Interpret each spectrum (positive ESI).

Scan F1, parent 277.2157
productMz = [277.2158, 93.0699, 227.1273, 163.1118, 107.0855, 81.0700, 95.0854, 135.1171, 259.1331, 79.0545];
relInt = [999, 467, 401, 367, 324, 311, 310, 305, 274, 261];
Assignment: Ion formula C18H29O2+; adduct and structure open. It comes off at 3.1 min.
Assigned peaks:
- 277.2158 = C18H29O2+ precursor
- 163.1118 = C11H15O+
- 135.1171 = C10H15+
- 107.0855 = C8H11+
- 95.0854 = C7H11+
- 93.0699 = C7H9+
- 81.0700 = C6H9+
- 79.0545 = C6H7+

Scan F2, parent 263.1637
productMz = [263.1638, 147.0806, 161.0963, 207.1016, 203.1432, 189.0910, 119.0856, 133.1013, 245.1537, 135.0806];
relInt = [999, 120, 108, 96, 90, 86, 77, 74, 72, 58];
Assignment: Ion formula C16H23O3+; adduct and structure open. It comes off at 3.1 min.
Assigned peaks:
- 263.1638 = C16H23O3+ precursor
- 245.1537 = C16H21O2+ loss of H2O
- 207.1016 = C12H15O3+ loss of C4H8
- 203.1432 = C14H19O+ loss of C2H4O2
- 189.0910 = C12H13O2+ loss of C4H10O
- 161.0963 = C11H13O+
- 147.0806 = C10H11O+
- 135.0806 = C9H11O+
- 133.1013 = C10H13+
- 119.0856 = C9H11+

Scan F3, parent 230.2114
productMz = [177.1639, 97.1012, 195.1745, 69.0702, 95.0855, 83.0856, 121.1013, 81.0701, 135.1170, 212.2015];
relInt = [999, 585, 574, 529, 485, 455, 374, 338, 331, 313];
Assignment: Ion formula C13H28NO2+; adduct and structure open. Class: Fatty Acyls. It comes off at 3.1 min.
Assigned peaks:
- 212.2015 = C13H26NO+ loss of H2O
- 195.1745 = C13H23O+ loss of H2O + NH3
- 177.1639 = C13H21+ loss of 2 H2O + NH3
- 135.1170 = C10H15+ loss of C3H13NO2
- 121.1013 = C9H13+
- 97.1012 = C7H13+
- 95.0855 = C7H11+
- 83.0856 = C6H11+
- 81.0701 = C6H9+
- 69.0702 = C5H9+

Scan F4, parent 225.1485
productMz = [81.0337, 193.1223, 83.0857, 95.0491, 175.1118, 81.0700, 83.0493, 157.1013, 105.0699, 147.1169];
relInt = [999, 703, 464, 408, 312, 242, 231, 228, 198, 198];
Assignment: Ion formula C13H21O3+; adduct and structure open. It comes off at 3.1 min.
Assigned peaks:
- 193.1223 = C12H17O2+ loss of CH4O
- 175.1118 = C12H15O+ loss of CH6O2
- 157.1013 = C12H13+ loss of CH8O3
- 147.1169 = C11H15+ loss of C2H6O3
- 105.0699 = C8H9+
- 95.0491 = C6H7O+
- 83.0857 = C6H11+
- 83.0493 = C5H7O+
- 81.0700 = C6H9+
- 81.0337 = C5H5O+

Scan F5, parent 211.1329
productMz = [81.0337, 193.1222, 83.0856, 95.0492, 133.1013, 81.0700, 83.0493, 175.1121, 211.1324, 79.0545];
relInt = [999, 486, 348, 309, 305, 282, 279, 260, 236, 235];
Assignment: Ion formula C12H19O3+; adduct and structure open. It comes off at 3.1 min.
Assigned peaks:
- 211.1324 = C12H19O3+ precursor
- 193.1222 = C12H17O2+ loss of H2O
- 175.1121 = C12H15O+ loss of 2 H2O
- 133.1013 = C10H13+ loss of C2H6O3
- 95.0492 = C6H7O+
- 83.0856 = C6H11+
- 83.0493 = C5H7O+
- 81.0700 = C6H9+
- 81.0337 = C5H5O+
- 79.0545 = C6H7+
Structure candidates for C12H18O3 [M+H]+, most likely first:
- 2-furan-octanoic acid, O=C(O)CCCCCCCc1ccco1, p=0.29
- other, p=0.71

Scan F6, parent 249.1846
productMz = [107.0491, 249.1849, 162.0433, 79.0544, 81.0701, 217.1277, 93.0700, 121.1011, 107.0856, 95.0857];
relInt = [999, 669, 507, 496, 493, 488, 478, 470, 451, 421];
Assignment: Ion formula C16H25O2+; adduct and structure open. It comes off at 3.1 min.
Assigned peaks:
- 249.1849 = C16H25O2+ precursor
- 121.1011 = C9H13+
- 107.0856 = C8H11+
- 107.0491 = C7H7O+
- 95.0857 = C7H11+
- 93.0700 = C7H9+
- 81.0701 = C6H9+
- 79.0544 = C6H7+

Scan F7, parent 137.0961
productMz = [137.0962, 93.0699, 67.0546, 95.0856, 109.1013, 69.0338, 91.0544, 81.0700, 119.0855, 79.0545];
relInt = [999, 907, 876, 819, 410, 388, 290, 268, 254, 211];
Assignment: Ion formula C9H13O+; adduct and structure open. It comes off at 3.1 min.
Assigned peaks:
- 137.0962 = C9H13O+ precursor
- 119.0855 = C9H11+ loss of H2O
- 109.1013 = C8H13+ loss of CO
- 95.0856 = C7H11+ loss of C2H2O
- 93.0699 = C7H9+ loss of C2H4O
- 91.0544 = C7H7+ loss of C2H6O
- 81.0700 = C6H9+ loss of C3H4O
- 79.0545 = C6H7+ loss of C3H6O
- 69.0338 = C4H5O+ loss of C5H8
- 67.0546 = C5H7+ loss of C4H6O

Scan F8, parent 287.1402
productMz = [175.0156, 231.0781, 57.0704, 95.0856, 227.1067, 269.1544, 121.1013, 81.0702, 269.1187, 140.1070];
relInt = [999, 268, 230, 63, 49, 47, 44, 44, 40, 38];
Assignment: Ion C14H24O4P+, likely [M+H]+ of C14H23O4P; structure open. It comes off at 3.1 min.
Assigned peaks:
- 231.0781 = C10H16O4P+ loss of C4H8
- 175.0156 = C6H8O4P+
- 121.1013 = C9H13+
- 95.0856 = C7H11+
- 81.0702 = C6H9+
- 57.0704 = C4H9+
Structure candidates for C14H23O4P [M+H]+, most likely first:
- dibutyl phenyl phosphate, CCCCOP(=O)(OCCCC)Oc1ccccc1, p=0.20
- other, p=0.80

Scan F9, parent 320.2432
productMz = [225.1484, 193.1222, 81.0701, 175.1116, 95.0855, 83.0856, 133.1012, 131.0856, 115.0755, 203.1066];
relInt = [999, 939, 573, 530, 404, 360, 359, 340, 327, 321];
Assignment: Ion formula C16H34NO5+; adduct and structure open. This ion alone may not settle the call. It comes off at 3.2 min.
Assigned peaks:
- 225.1484 = C13H21O3+ loss of C3H13NO2
- 175.1116 = C12H15O+
- 133.1012 = C10H13+
- 131.0856 = C10H11+
- 115.0755 = C6H11O2+
- 95.0855 = C7H11+
- 83.0856 = C6H11+
- 81.0701 = C6H9+

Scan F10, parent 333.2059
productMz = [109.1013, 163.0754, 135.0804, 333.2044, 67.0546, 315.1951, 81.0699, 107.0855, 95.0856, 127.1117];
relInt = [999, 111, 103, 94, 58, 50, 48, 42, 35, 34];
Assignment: Ion formula C20H29O4+; adduct and structure open. It comes off at 3.2 min.
Assigned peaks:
- 333.2044 = C20H29O4+ precursor
- 315.1951 = C20H27O3+ loss of H2O
- 163.0754 = C10H11O2+
- 135.0804 = C9H11O+
- 109.1013 = C8H13+
- 107.0855 = C8H11+
- 81.0699 = C6H9+
- 67.0546 = C5H7+

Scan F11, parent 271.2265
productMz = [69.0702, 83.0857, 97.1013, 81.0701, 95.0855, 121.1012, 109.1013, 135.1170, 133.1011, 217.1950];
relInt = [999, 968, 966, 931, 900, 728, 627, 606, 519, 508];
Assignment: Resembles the [M+H]+ spectrum of Nephrosteranic acid (CCCCCCCCCCCC1OC(=O)C(C)C1C(=O)O, m/z 299.2217); the precursor differs by -CO. 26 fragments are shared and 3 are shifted. Ion C16H31O3+, neutral C16H30O3. The scaffold is a hypothesis. It comes off at 3.2 min.
Assigned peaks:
- 217.1950 = C16H25+ loss of 3 H2O
- 135.1170 = C10H15+
- 133.1011 = C10H13+
- 121.1012 = C9H13+
- 109.1013 = C8H13+
- 97.1013 = C7H13+
- 95.0855 = C7H11+
- 83.0857 = C6H11+
- 81.0701 = C6H9+
- 69.0702 = C5H9+

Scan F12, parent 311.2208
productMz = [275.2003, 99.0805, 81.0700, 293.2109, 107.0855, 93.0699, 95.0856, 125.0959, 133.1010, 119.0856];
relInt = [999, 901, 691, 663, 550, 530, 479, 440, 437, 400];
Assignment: Ion formula C18H31O4+; adduct and structure open. It comes off at 3.2 min.
Assigned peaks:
- 293.2109 = C18H29O3+ loss of H2O
- 275.2003 = C18H27O2+ loss of 2 H2O
- 133.1010 = C10H13+
- 125.0959 = C8H13O+
- 119.0856 = C9H11+
- 107.0855 = C8H11+
- 99.0805 = C6H11O+
- 95.0856 = C7H11+
- 93.0699 = C7H9+
- 81.0700 = C6H9+

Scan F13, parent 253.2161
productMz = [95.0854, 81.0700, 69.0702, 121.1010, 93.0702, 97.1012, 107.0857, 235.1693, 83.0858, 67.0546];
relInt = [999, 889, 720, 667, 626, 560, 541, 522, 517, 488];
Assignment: Ion formula C16H29O2+; adduct and structure open. It comes off at 3.2 min.
Assigned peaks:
- 121.1010 = C9H13+
- 107.0857 = C8H11+
- 97.1012 = C7H13+
- 95.0854 = C7H11+
- 93.0702 = C7H9+
- 83.0858 = C6H11+
- 81.0700 = C6H9+
- 69.0702 = C5H9+
- 67.0546 = C5H7+

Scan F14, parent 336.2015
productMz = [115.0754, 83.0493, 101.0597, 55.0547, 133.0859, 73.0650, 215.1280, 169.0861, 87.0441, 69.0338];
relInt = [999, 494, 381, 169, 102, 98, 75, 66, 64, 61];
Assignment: Ion C15H30NO7+, likely [M+NH4]+ of C15H26O7; structure open. It comes off at 3.2 min.
Assigned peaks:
- 215.1280 = C11H19O4+
- 169.0861 = C9H13O3+
- 133.0859 = C6H13O3+
- 115.0754 = C6H11O2+
- 101.0597 = C5H9O2+
- 87.0441 = C4H7O2+
- 83.0493 = C5H7O+
- 73.0650 = C4H9O+
- 69.0338 = C4H5O+
- 55.0547 = C4H7+

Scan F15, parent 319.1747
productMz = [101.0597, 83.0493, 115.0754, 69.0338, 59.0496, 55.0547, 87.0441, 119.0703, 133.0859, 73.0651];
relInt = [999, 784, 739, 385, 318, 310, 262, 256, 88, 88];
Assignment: Ion C15H27O7+, likely [M+H]+ of C15H26O7; structure open. It comes off at 3.2 min.
Assigned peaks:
- 133.0859 = C6H13O3+
- 119.0703 = C5H11O3+
- 115.0754 = C6H11O2+
- 101.0597 = C5H9O2+
- 87.0441 = C4H7O2+
- 83.0493 = C5H7O+
- 73.0651 = C4H9O+
- 69.0338 = C4H5O+
- 59.0496 = C3H7O+
- 55.0547 = C4H7+

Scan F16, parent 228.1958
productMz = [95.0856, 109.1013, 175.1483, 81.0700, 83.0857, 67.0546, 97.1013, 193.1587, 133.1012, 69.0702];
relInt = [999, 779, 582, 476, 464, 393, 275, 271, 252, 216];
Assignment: Ion formula C13H26NO2+; adduct and structure open. It comes off at 3.2 min.
Assigned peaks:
- 193.1587 = C13H21O+ loss of H2O + NH3
- 175.1483 = C13H19+ loss of 2 H2O + NH3
- 133.1012 = C10H13+ loss of C3H13NO2
- 109.1013 = C8H13+
- 97.1013 = C7H13+
- 95.0856 = C7H11+
- 83.0857 = C6H11+
- 81.0700 = C6H9+
- 69.0702 = C5H9+
- 67.0546 = C5H7+

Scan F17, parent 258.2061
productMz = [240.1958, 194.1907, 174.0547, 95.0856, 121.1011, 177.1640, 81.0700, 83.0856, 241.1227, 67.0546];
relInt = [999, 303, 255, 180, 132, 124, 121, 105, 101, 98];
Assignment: Ion C14H28NO3+, likely [M+H]+ of C14H27NO3; structure open. Class: Fatty Acyls. It comes off at 3.3 min.
Assigned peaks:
- 240.1958 = C14H26NO2+ loss of H2O
- 194.1907 = C13H24N+ loss of CH2O2 + H2O
- 177.1640 = C13H21+ loss of CH7NO3
- 121.1011 = C9H13+
- 95.0856 = C7H11+
- 83.0856 = C6H11+
- 81.0700 = C6H9+
- 67.0546 = C5H7+
Structure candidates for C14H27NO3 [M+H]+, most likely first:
- 14-amino-14-oxotetradecanoic acid, NC(=O)CCCCCCCCCCCCC(=O)O (in silico), p=0.16
- other, p=0.84

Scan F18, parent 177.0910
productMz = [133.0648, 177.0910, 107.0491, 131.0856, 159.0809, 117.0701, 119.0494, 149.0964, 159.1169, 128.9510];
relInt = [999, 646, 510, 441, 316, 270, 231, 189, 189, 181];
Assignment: Ion formula C11H13O2+; adduct and structure open. It comes off at 3.3 min.
Assigned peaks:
- 177.0910 = C11H13O2+ precursor
- 159.0809 = C11H11O+ loss of H2O
- 149.0964 = C10H13O+ loss of CO
- 133.0648 = C9H9O+ loss of C2H4O
- 131.0856 = C10H11+ loss of CH2O2
- 119.0494 = C8H7O+ loss of C3H6O
- 117.0701 = C9H9+ loss of C2H4O2
- 107.0491 = C7H7O+ loss of C4H6O

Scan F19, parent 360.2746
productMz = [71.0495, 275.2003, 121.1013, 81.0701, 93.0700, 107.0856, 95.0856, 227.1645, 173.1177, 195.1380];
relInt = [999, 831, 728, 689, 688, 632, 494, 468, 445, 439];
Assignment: Ion C19H38NO5+, likely [M+NH4]+ of C19H34O5; structure open. It comes off at 3.3 min.
Assigned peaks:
- 275.2003 = C18H27O2+ loss of CH11NO3
- 227.1645 = C13H23O3+
- 195.1380 = C12H19O2+
- 173.1177 = C9H17O3+
- 121.1013 = C9H13+
- 107.0856 = C8H11+
- 95.0856 = C7H11+
- 93.0700 = C7H9+
- 81.0701 = C6H9+
- 71.0495 = C4H7O+

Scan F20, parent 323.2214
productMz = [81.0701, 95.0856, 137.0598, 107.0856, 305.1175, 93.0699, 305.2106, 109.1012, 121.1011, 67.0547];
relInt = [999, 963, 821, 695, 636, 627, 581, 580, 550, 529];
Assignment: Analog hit: FA 18:3;O2 | [M+H-H2O]+ | delta +30.0106 | +CH2O. 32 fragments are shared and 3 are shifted. That gives C19H31O4+. The link is tentative. It comes off at 3.3 min.
Assigned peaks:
- 305.2106 = C19H29O3+ loss of H2O
- 137.0598 = C8H9O2+
- 121.1011 = C9H13+
- 109.1012 = C8H13+
- 107.0856 = C8H11+
- 95.0856 = C7H11+
- 93.0699 = C7H9+
- 81.0701 = C6H9+
- 67.0547 = C5H7+

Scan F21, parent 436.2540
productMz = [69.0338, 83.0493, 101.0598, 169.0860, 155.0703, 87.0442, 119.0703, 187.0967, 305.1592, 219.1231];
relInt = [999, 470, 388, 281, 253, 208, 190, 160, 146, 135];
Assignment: Ion C20H38NO9+, likely [M+NH4]+ of C20H34O9; structure open. It comes off at 3.3 min.
Assigned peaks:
- 305.1592 = C14H25O7+
- 219.1231 = C10H19O5+
- 187.0967 = C9H15O4+
- 169.0860 = C9H13O3+
- 155.0703 = C8H11O3+
- 119.0703 = C5H11O3+
- 101.0598 = C5H9O2+
- 87.0442 = C4H7O2+
- 83.0493 = C5H7O+
- 69.0338 = C4H5O+

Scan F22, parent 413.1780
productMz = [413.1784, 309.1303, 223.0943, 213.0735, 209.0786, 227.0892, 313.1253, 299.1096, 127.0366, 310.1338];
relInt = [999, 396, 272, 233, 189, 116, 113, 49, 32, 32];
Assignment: Ion C18H30NaO9+, likely [M+Na]+ of C18H30O9; structure open. It comes off at 3.3 min.
Assigned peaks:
- 413.1784 = C18H30NaO9+ precursor
- 313.1253 = C13H22NaO7+
- 309.1303 = C14H22NaO6+
- 299.1096 = C12H20NaO7+
- 227.0892 = C9H16NaO5+
- 223.0943 = C10H16NaO4+
- 213.0735 = C8H14NaO5+
- 209.0786 = C9H14NaO4+
- 127.0366 = C4H8NaO3+
Structure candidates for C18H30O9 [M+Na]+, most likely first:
- CCOC(=O)CC(C)OC(=O)CC(C)OC(=O)CC(C)OC(=O)CC(C)O (in silico), p=0.19
- other, p=0.81

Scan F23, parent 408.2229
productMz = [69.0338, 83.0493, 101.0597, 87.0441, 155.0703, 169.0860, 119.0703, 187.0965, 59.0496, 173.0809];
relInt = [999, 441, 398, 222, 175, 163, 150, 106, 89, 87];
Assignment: Ion C18H34NO9+, likely [M+NH4]+ of C18H30O9; structure open. It comes off at 3.3 min.
Assigned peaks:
- 187.0965 = C9H15O4+
- 173.0809 = C8H13O4+
- 169.0860 = C9H13O3+
- 155.0703 = C8H11O3+
- 119.0703 = C5H11O3+
- 101.0597 = C5H9O2+
- 87.0441 = C4H7O2+
- 83.0493 = C5H7O+
- 69.0338 = C4H5O+
- 59.0496 = C3H7O+

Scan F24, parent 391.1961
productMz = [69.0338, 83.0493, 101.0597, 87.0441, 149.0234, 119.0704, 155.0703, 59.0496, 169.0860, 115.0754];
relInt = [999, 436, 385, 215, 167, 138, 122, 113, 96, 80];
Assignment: Ion C18H31O9+, likely [M+H]+ of C18H30O9; structure open. It comes off at 3.3 min.
Assigned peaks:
- 169.0860 = C9H13O3+
- 155.0703 = C8H11O3+
- 149.0234 = C8H5O3+
- 119.0704 = C5H11O3+
- 115.0754 = C6H11O2+
- 101.0597 = C5H9O2+
- 87.0441 = C4H7O2+
- 83.0493 = C5H7O+
- 69.0338 = C4H5O+
- 59.0496 = C3H7O+

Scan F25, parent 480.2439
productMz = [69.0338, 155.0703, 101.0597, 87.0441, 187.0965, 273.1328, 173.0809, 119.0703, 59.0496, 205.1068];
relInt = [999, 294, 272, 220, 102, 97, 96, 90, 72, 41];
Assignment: Ion C21H38NO11+, likely [M+NH4]+ of C21H34O11; structure open. It comes off at 3.3 min.
Assigned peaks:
- 273.1328 = C13H21O6+
- 205.1068 = C9H17O5+
- 187.0965 = C9H15O4+
- 173.0809 = C8H13O4+
- 155.0703 = C8H11O3+
- 119.0703 = C5H11O3+
- 101.0597 = C5H9O2+
- 87.0441 = C4H7O2+
- 69.0338 = C4H5O+
- 59.0496 = C3H7O+
Structure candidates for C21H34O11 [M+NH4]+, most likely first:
- COC(=O)CC(C)OC(=O)CC(C)OC(=O)CC(C)OC(=O)CC(C)OC(=O)CC(C)O (in silico), p=0.20
- other, p=0.80

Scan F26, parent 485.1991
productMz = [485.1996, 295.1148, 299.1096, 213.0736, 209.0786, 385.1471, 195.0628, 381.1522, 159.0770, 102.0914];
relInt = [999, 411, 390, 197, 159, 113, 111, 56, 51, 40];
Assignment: Ion C21H34NaO11+, likely [M+Na]+ of C21H34O11; structure open. It comes off at 3.3 min.
Assigned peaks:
- 485.1996 = C21H34NaO11+ precursor
- 385.1471 = C16H26NaO9+
- 381.1522 = C17H26NaO8+
- 299.1096 = C12H20NaO7+
- 295.1148 = C13H20NaO6+
- 213.0736 = C8H14NaO5+
- 209.0786 = C9H14NaO4+
- 195.0628 = C8H12NaO4+
Structure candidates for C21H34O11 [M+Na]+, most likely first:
- COC(=O)CC(C)OC(=O)CC(C)OC(=O)CC(C)OC(=O)CC(C)OC(=O)CC(C)O (in silico), p=0.23
- other, p=0.77

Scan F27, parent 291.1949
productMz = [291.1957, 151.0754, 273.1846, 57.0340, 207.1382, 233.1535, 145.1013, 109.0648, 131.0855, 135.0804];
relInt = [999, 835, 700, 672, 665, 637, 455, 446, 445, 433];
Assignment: Ion formula C18H27O3+; adduct and structure open. It comes off at 3.4 min.
Assigned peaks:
- 291.1957 = C18H27O3+ precursor
- 273.1846 = C18H25O2+ loss of H2O
- 233.1535 = C15H21O2+ loss of C3H6O
- 207.1382 = C13H19O2+ loss of C5H8O
- 151.0754 = C9H11O2+
- 145.1013 = C11H13+
- 135.0804 = C9H11O+
- 131.0855 = C10H11+
- 109.0648 = C7H9O+
- 57.0340 = C3H5O+

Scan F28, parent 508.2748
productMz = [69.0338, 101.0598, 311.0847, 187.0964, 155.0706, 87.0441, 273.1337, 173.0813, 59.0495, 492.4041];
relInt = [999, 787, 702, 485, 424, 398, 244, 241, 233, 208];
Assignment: Ion formula C23H42NO11+; adduct and structure open. Class: Carboxylic acids and derivatives. It comes off at 3.4 min.
Assigned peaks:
- 273.1337 = C13H21O6+
- 187.0964 = C9H15O4+
- 173.0813 = C8H13O4+
- 155.0706 = C8H11O3+
- 101.0598 = C5H9O2+
- 87.0441 = C4H7O2+
- 69.0338 = C4H5O+
- 59.0495 = C3H7O+

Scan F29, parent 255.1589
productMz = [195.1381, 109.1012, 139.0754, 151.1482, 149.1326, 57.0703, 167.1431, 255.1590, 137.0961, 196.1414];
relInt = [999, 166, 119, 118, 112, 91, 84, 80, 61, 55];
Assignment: Ion formula C14H23O4+; adduct and structure open. It comes off at 3.4 min.
Assigned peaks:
- 255.1590 = C14H23O4+ precursor
- 195.1381 = C12H19O2+ loss of C2H4O2
- 167.1431 = C11H19O+ loss of C3H4O3
- 151.1482 = C11H19+
- 149.1326 = C11H17+
- 139.0754 = C8H11O2+
- 137.0961 = C9H13O+
- 109.1012 = C8H13+
- 57.0703 = C4H9+

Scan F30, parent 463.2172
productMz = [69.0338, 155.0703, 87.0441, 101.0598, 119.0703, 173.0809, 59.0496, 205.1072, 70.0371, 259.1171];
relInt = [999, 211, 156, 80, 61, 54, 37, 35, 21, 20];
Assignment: Ion formula C21H35O11+; adduct and structure open. Class: Carboxylic acids and derivatives. It comes off at 3.4 min.
Assigned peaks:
- 173.0809 = C8H13O4+
- 155.0703 = C8H11O3+
- 119.0703 = C5H11O3+
- 101.0598 = C5H9O2+
- 87.0441 = C4H7O2+
- 69.0338 = C4H5O+

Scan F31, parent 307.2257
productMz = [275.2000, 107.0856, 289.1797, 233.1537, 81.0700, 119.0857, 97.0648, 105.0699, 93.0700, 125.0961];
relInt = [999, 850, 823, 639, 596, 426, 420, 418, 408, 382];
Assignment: Ion formula C19H31O3+; adduct and structure open. It comes off at 3.4 min.
Assigned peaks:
- 275.2000 = C18H27O2+ loss of CH4O
- 233.1537 = C15H21O2+ loss of C4H10O
- 125.0961 = C8H13O+
- 119.0857 = C9H11+
- 107.0856 = C8H11+
- 105.0699 = C8H9+
- 97.0648 = C6H9O+
- 93.0700 = C7H9+
- 81.0700 = C6H9+
Structure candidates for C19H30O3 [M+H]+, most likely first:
- CCC=CCC1C(=O)C=CC1CCCCCCCC(=O)OC, p=0.10
- other, p=0.90

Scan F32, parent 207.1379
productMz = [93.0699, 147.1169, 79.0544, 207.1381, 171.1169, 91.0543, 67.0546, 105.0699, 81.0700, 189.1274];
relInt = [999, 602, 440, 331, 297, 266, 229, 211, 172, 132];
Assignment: Ion formula C13H19O2+; adduct and structure open. Possibly an in-source product of F27. It comes off at 3.4 min.
Assigned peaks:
- 207.1381 = C13H19O2+ precursor
- 189.1274 = C13H17O+ loss of H2O
- 171.1169 = C13H15+ loss of 2 H2O
- 147.1169 = C11H15+ loss of C2H4O2
- 105.0699 = C8H9+
- 93.0699 = C7H9+
- 91.0543 = C7H7+
- 81.0700 = C6H9+
- 79.0544 = C6H7+
- 67.0546 = C5H7+

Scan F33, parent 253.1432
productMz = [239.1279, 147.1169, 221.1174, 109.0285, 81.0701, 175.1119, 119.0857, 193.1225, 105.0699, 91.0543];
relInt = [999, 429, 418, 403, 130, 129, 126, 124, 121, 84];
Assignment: Ion C14H21O4+, likely [M+H]+ of C14H20O4; structure open. It comes off at 3.4 min.
Assigned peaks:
- 239.1279 = C13H19O4+ loss of CH2
- 221.1174 = C13H17O3+ loss of CH4O
- 193.1225 = C12H17O2+ loss of C2H4O2
- 175.1119 = C12H15O+ loss of C2H6O3
- 147.1169 = C11H15+
- 119.0857 = C9H11+
- 109.0285 = C6H5O2+
- 105.0699 = C8H9+
- 91.0543 = C7H7+
- 81.0701 = C6H9+
Structure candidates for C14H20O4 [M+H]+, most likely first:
- methyl 8-(5-formylfuran-2-yl)octanoate, COC(=O)CCCCCCCc1ccc(C=O)o1, p=0.26
- other, p=0.74

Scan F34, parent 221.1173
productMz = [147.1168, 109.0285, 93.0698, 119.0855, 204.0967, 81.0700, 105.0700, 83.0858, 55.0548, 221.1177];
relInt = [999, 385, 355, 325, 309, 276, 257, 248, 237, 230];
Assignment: Ion formula C13H17O3+; adduct and structure open. May be an in-source fragment of F33. It comes off at 3.4 min.
Assigned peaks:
- 221.1177 = C13H17O3+ precursor
- 147.1168 = C11H15+ loss of C2H2O3
- 119.0855 = C9H11+
- 109.0285 = C6H5O2+
- 105.0700 = C8H9+
- 93.0698 = C7H9+
- 83.0858 = C6H11+
- 81.0700 = C6H9+
- 55.0548 = C4H7+

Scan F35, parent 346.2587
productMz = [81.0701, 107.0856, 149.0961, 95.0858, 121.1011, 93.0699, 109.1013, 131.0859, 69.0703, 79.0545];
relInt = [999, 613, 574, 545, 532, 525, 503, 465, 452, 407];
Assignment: Ion C18H36NO5+, likely [M+NH4]+ of C18H32O5; structure open. It comes off at 3.5 min.
Assigned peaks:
- 149.0961 = C10H13O+
- 131.0859 = C10H11+
- 121.1011 = C9H13+
- 109.1013 = C8H13+
- 107.0856 = C8H11+
- 95.0858 = C7H11+
- 93.0699 = C7H9+
- 81.0701 = C6H9+
- 79.0545 = C6H7+
- 69.0703 = C5H9+

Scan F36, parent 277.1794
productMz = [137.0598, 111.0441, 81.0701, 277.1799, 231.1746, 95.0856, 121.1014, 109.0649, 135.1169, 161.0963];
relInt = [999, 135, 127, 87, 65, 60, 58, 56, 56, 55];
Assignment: Ion formula C17H25O3+; adduct and structure open. It comes off at 3.5 min.
Assigned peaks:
- 277.1799 = C17H25O3+ precursor
- 231.1746 = C16H23O+ loss of CH2O2
- 161.0963 = C11H13O+
- 137.0598 = C8H9O2+
- 135.1169 = C10H15+
- 121.1014 = C9H13+
- 111.0441 = C6H7O2+
- 109.0649 = C7H9O+
- 95.0856 = C7H11+
- 81.0701 = C6H9+

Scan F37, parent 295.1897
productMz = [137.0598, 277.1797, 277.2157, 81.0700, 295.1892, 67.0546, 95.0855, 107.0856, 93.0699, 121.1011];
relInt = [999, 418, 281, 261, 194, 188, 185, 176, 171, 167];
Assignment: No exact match. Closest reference: FA 18:2;O3 ([M+H-2H2O]+ 293.2111), shifted by +1.9793 (+O -CH2). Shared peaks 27, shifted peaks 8. Ion formula C17H27O4+. The formula is firmer than the structure. It comes off at 3.5 min.
Assigned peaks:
- 295.1892 = C17H27O4+ precursor
- 277.1797 = C17H25O3+ loss of H2O
- 137.0598 = C8H9O2+
- 121.1011 = C9H13+
- 107.0856 = C8H11+
- 95.0855 = C7H11+
- 93.0699 = C7H9+
- 81.0700 = C6H9+
- 67.0546 = C5H7+

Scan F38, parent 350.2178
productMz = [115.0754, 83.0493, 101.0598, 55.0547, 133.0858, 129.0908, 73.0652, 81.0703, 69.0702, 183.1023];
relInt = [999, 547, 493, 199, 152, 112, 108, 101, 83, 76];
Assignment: Ion C16H32NO7+, likely [M+NH4]+ of C16H28O7; structure open. It comes off at 3.5 min.
Assigned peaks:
- 183.1023 = C10H15O3+
- 133.0858 = C6H13O3+
- 129.0908 = C7H13O2+
- 115.0754 = C6H11O2+
- 101.0598 = C5H9O2+
- 83.0493 = C5H7O+
- 81.0703 = C6H9+
- 73.0652 = C4H9O+
- 69.0702 = C5H9+
- 55.0547 = C4H7+

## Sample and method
Source given for the study: environmental samples
MS platform: Q Exactive
Preparation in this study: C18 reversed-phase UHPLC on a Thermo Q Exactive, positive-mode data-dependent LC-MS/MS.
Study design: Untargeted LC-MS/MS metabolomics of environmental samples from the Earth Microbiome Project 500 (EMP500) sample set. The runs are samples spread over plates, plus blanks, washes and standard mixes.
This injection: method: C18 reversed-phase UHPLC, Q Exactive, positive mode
Data set: EMP 500 Metabolomics
Tags: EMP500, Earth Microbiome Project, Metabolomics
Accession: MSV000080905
